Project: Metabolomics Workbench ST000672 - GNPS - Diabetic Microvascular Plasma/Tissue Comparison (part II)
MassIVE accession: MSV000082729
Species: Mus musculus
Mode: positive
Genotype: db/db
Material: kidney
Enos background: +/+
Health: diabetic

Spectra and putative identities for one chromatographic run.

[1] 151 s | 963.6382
[341.3051, 12] C21H41O3+
[421.2709, 2]
[464.3129, 14] C23H47NO6P+
[482.3239, 72]
[963.6391, 100] C46H97N2O14P2+ precursor
Annotation: Ion formula C46H97N2O14P2+; adduct and structure open. Class: Glycerophospholipids. Confidence 0.95.

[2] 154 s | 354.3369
[83.0865, 8] C6H11+
[95.0874, 7]
[97.1011, 7] C7H13+
[109.1022, 6] C8H13+
[123.1165, 5] C9H15+
[212.2026, 9] C13H26NO+
[228.1966, 12] C13H26NO2+
[235.1499, 6]
[301.2918, 13]
[319.2990, 38] C22H39O+ loss of H2O + NH3
[336.3256, 54] C22H42NO+ loss of H2O
[337.2175, 9]
[337.3122, 32] C22H41O2+ loss of NH3
[354.3376, 100] C22H44NO2+ precursor
Annotation: Ion formula C22H44NO2+; adduct and structure open. Confidence 1.00.

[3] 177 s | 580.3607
[184.0736, 6] C5H15NO4P+
[395.3117, 5]
[439.3412, 100] C26H47O5+
[520.2745, 6]
[562.3555, 12]
[580.3616, 95] C28H55NO9P+ precursor
Annotation: Ion formula C28H55NO9P+; adduct and structure open. Class: Glycerophospholipids. Confidence 0.99.

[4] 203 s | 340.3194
[88.1167, 7]
[95.0919, 7]
[102.1272, 10] C6H16N+
[109.1035, 5]
[113.0629, 6]
[137.1305, 5]
[151.1501, 6]
[155.1046, 11]
[183.1370, 5]
[203.1731, 6]
[213.1259, 5]
[239.2039, 12]
[305.2958, 8]
[323.2956, 100] C21H39O2+ loss of NH3
Annotation: Ion formula C21H42NO2+; adduct and structure open. Confidence 0.95.

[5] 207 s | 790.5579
[184.0734, 14] C5H15NO4P+
[649.4716, 1]
[649.5165, 4] C36H74O7P+
[772.5483, 21] C42H79NO9P+ loss of H2O
[790.5580, 100] C42H81NO10P+ precursor
Annotation: Ion formula C42H81NO10P+; adduct and structure open. Class: Glycerophospholipids. Confidence 0.94.

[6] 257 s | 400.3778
[60.0478, 2]
[88.1134, 15]
[144.1382, 4] C8H18NO+
[252.2692, 1] C17H34N+
[264.2688, 1]
[270.2802, 2] C17H36NO+
[271.1537, 5]
[282.2791, 12] C18H36NO+
[300.2901, 18] C18H38NO2+
[311.2946, 1] C20H39O2+ loss of C4H11NO
[382.3662, 2]
[383.2790, 5]
[383.3116, 2]
[400.3784, 100] C24H50NO3+ precursor
Annotation: [M+H]+ of Cer 24:0;O2, C24H49NO3. Confidence 0.91.

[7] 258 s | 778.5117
[184.0738, 3]
[250.2522, 3]
[262.2528, 25] C18H32N+
[280.2641, 4] C18H34NO+
[500.4688, 5] C30H62NO4+
[500.4904, 3]
[502.4837, 3]
[518.4933, 24] C34H64NO2+
[536.5165, 7]
[637.4775, 16]
[680.5444, 93]
[698.5551, 21] C40H76NO8+ loss of SO3
[776.0448, 3]
[778.5064, 100] C40H76NO11S+ precursor
Annotation: Formula C40H75NO11S ([M+H]+), rings plus double bonds: 4. No structure assigned.

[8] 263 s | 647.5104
[86.0962, 1]
[125.0038, 1]
[184.0733, 49] C5H15NO4P+
[527.3308, 2]
[629.5038, 3] C35H70N2O5P+ loss of H2O
[645.4649, 1]
[647.5110, 100] C35H72N2O6P+ precursor
Annotation: Fragments are those of a sphingomyelin. Mass fits SM 30:1;O2, C35H71N2O6P, as [M+H]+.

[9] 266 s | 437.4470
[55.0576, 5]
[83.0866, 8] C6H11+
[88.1130, 11] C5H14N+
[100.1119, 100] C6H14N+
[149.0236, 21]
[150.0257, 10]
[167.0355, 5]
[256.9658, 6]
[262.1571, 5]
[279.1590, 6]
[377.2880, 34]
[391.2758, 8]
[392.2896, 36]
[437.4482, 99] C28H57N2O+ precursor
Annotation: Ion C28H57N2O+, likely [M+H]+ of C28H56N2O; structure open. Confidence 0.94.

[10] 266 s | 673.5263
[124.9974, 1]
[184.0727, 41] C5H15NO4P+
[336.1336, 2]
[361.3201, 2]
[655.5010, 5]
[673.5239, 100] C37H74N2O6P+ precursor
Annotation: SM 32:2;O2, C37H73N2O6P, [M+H]+; sphingomyelin by its class-specific fragments.

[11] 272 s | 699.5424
[125.0029, 2]
[184.0728, 36] C5H15NO4P+
[360.3231, 29]
[361.3279, 56]
[362.3300, 32]
[363.2444, 2]
[601.4980, 4]
[681.4806, 1]
[681.5229, 2]
[699.5401, 100] C39H76N2O6P+ precursor
Annotation: Lipid: SM 34:3;O2 (C39H75N2O6P, [M+H]+).

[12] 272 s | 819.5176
[184.0721, 17]
[185.0781, 3]
[337.2743, 100] C21H37O3+
[385.2720, 64] C18H42O6P+
[429.2413, 20]
[636.4622, 16]
[647.5143, 7]
[678.4976, 8]
[719.4749, 4]
[759.4311, 3]
[760.4608, 17]
[783.4840, 4]
[783.5165, 3]
[801.5214, 21]
Annotation: Ion formula C46H76O10P+; adduct and structure open. Class: Glycerophospholipids. Confidence 0.97.

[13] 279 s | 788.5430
[184.0728, 4] C5H15NO4P+
[335.2582, 3] C21H35O3+
[336.2075, 3]
[337.2738, 100] C21H37O3+
[339.2891, 3] C21H39O3+
[647.5105, 3]
[735.4982, 3] C42H72O8P+ loss of 2 H2O + NH3
[753.5014, 6]
[753.5287, 2]
[770.4936, 2]
[771.5158, 24]
[788.5388, 50] C42H79NO10P+ precursor
Annotation: C42H75O10P, [M+NH4]+: BMP 18:2_18:2 or an isomer (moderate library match). Compound class: bis(monoacylglycero)phosphate (or its isomer PG).

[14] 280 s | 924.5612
[647.5013, 100]
[907.5007, 3]
[907.5385, 13] C49H80O13P+ loss of NH3
[924.5549, 34] C49H83NO13P+ precursor
Annotation: [M+NH4]+ of PI 40:8, C49H79O13P (rule-based lipid annotation). Only the total of carbons and double bonds is known.

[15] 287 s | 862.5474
[184.0735, 2] C5H15NO4P+
[363.2873, 14]
[385.2740, 10]
[585.4897, 10] C38H65O4+
[673.5150, 2]
[679.4916, 6]
[679.5295, 4] C37H76O8P+
[693.4407, 2]
[803.4702, 3] C41H72O13P+ loss of C3H9N
[803.4980, 4] C41H74NO12P+•
[827.5074, 2] C44H76O12P+ loss of H2O + NH3
[845.4868, 2]
[845.5303, 9]
[862.5588, 100]
Annotation: Precursor ion composition C44H81NO13P+; no structure assigned.

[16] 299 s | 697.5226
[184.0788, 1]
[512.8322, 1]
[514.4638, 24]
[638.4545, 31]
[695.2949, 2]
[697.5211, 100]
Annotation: Not annotated.

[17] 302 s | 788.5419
[184.0740, 36] C5H15NO4P+
[185.0787, 4]
[337.2824, 3]
[386.2415, 6]
[397.2844, 5]
[599.4997, 100]
[603.5422, 6]
[647.4978, 10]
[663.1082, 5]
[701.5484, 9] C40H78O7P+ loss of C2HNO3
[753.4866, 4]
[770.5154, 12] C42H75O10P+•
[770.6089, 5]
[771.5109, 14]
Annotation: Best ion formula, uncertain: C42H79NO10P+. Class: Glycerophospholipids. Confidence 0.82.

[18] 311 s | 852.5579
[184.0738, 17] C5H15NO4P+
[575.5023, 29] C37H67O4+
[834.6019, 2]
[835.5341, 4] C43H80O13P+ loss of NH3
[852.5545, 100] C43H83NO13P+ precursor
Annotation: Precursor ion composition C43H83NO13P+; no structure assigned.

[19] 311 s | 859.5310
[184.0734, 15] C9H12O4+•
[269.2309, 7]
[287.2377, 5] C20H31O+
[313.2802, 13]
[599.4990, 100]
[599.5324, 5]
[623.5064, 6]
[674.5274, 7]
[728.5417, 7]
[799.4627, 8]
[801.5626, 16]
[842.4143, 6]
[842.5413, 6]
[842.5803, 16]
Annotation: Ion C45H80O13P+, likely [M+H]+ of C45H79O13P; structure open. Class: Glycerophospholipids. Confidence 0.91.

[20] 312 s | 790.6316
[184.0738, 22] C5H15NO4P+
[337.2716, 4]
[339.2887, 4] C21H39O3+
[496.3394, 6] C24H51NO7P+
[599.5144, 1]
[601.5117, 4]
[647.5020, 12] C36H72O7P+
[649.5128, 4]
[703.5615, 3] C40H80O7P+ loss of C4H9NO
[737.5043, 1]
[772.5343, 2]
[772.6166, 3]
[773.5245, 4]
[790.6255, 100] C44H89NO8P+ precursor
Annotation: [M+H]+ of PC 36:0, C44H88NO8P (rule-based lipid annotation).

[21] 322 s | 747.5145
[184.0729, 17] C9H12O4+•
[362.2583, 3]
[575.5016, 100] C37H67O4+
[689.5250, 4]
[689.5598, 44]
[689.6267, 2]
Annotation: Ion C40H76O10P+, likely [M+H]+ of C40H75O10P; structure open. Class: Glycerophospholipids. Confidence 0.94.

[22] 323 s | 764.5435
[184.0731, 7]
[575.5021, 100] C37H67O4+
[623.5004, 16] C34H72O7P+
[746.5146, 2]
[747.5172, 10] C40H76O10P+ loss of NH3
Annotation: Level 3: PG 34:2 | C40H75O10P | [M+NH4]+.

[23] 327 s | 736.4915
[184.0730, 9] C5H15NO4P+
[311.2582, 7] C19H35O3+
[551.5026, 8] C35H67O4+
[595.4707, 89]
[678.5067, 3]
[736.4864, 100] C41H71NO8P+ precursor
Annotation: Level 4: C41H71NO8P+.

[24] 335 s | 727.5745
[125.0030, 1]
[184.0738, 39] C5H15NO4P+
[544.4533, 2] C31H63NO4P+
[544.4933, 1]
[586.4973, 2] C34H69NO4P+
[668.4260, 1]
[668.4566, 3]
[668.5001, 2] C38H71NO6P+ loss of C3H9N
[709.5802, 2]
[727.5724, 100] C41H80N2O6P+ precursor
Annotation: Ion C41H80N2O6P+, likely [M+H]+ of C41H79N2O6P; structure open. Class: Sphingolipids. Confidence 0.98.

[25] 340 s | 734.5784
[125.0002, 1]
[184.0741, 19]
[264.2722, 1]
[282.2795, 3] C18H36NO+
[300.2892, 1] C18H38NO2+
[518.4854, 1]
[536.5021, 3] C34H66NO3+
[554.5145, 18] C34H68NO4+
[572.5236, 32] C34H70NO5+
[593.5114, 2]
[716.5582, 1]
[734.5677, 100]
Annotation: C40H79NO10, [M+H]+: HexCer 34:0;O4 or an isomer (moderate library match). Belongs to hexosylceramide.

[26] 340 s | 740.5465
[184.0740, 5]
[313.2722, 2]
[551.5032, 100] C35H67O4+
[597.4902, 2]
[598.4943, 3]
[599.4973, 27]
[625.5103, 2]
[723.5155, 7] C38H76O10P+ loss of NH3
Annotation: Level 3: PG 32:0 | C38H75O10P | [M+NH4]+.

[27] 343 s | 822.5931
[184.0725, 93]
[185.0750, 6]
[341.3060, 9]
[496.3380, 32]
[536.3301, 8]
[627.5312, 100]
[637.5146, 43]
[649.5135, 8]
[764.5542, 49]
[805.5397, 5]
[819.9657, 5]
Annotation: Unknown.

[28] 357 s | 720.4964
[184.0748, 9] C5H15NO4P+
[185.0767, 6]
[186.0764, 2]
[238.2472, 3]
[336.2324, 13]
[357.2394, 4] C16H38O6P+
[359.2614, 5]
[360.2267, 2]
[361.2762, 3] C23H37O3+
[362.2443, 2] C18H37NO4P+
[364.2467, 2]
[385.2724, 27]
[579.4816, 11] C39H63O3+
[720.4973, 100] C41H71NO7P+ precursor
Annotation: Ion formula C41H71NO7P+; adduct and structure open. Class: Glycerophospholipids. Confidence 0.99.

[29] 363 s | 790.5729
[125.0011, 1]
[184.0741, 26] C5H15NO4P+
[369.3516, 1]
[605.5430, 1]
[649.5189, 11]
[788.0546, 1]
[790.5707, 100] C46H81NO7P+ precursor
Annotation: [M+H]+ of PC O-38:7, C46H80NO7P (rule-based lipid annotation).

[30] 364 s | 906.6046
[184.0737, 9] C5H15NO4P+
[629.5505, 100] C41H73O4+
[806.5667, 36]
[807.5659, 27]
[889.5768, 16]
[906.6015, 47] C47H89NO13P+ precursor
Annotation: Ion formula C47H89NO13P+; adduct and structure open. Confidence 0.96.

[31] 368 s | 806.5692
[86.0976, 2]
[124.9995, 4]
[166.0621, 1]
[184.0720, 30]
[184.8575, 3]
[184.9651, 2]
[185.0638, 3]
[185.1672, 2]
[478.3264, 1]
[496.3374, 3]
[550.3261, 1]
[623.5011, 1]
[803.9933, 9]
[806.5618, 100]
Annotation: No confident match or formula.

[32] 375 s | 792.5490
[170.0583, 4] C4H13NO4P+
[184.0734, 72] C5H15NO4P+
[623.5022, 96]
[649.5190, 7]
[650.5175, 14]
[651.5239, 100]
[758.5671, 11]
[759.5745, 12]
[760.5752, 3]
[783.5649, 4]
[784.5691, 5]
[790.0521, 3]
Annotation: Ion formula C45H79NO8P+; adduct and structure open. Class: Glycerophospholipids. Confidence 0.97.

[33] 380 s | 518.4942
[250.2536, 5] C17H32N+
[262.2533, 69] C18H32N+
[280.2622, 11]
[488.4840, 2]
[500.4803, 6]
[518.4932, 100] C34H64NO2+ precursor
Annotation: Ion C34H64NO2+, likely [M+H-H2O]+ of C34H65NO3; structure open. Confidence 0.97.
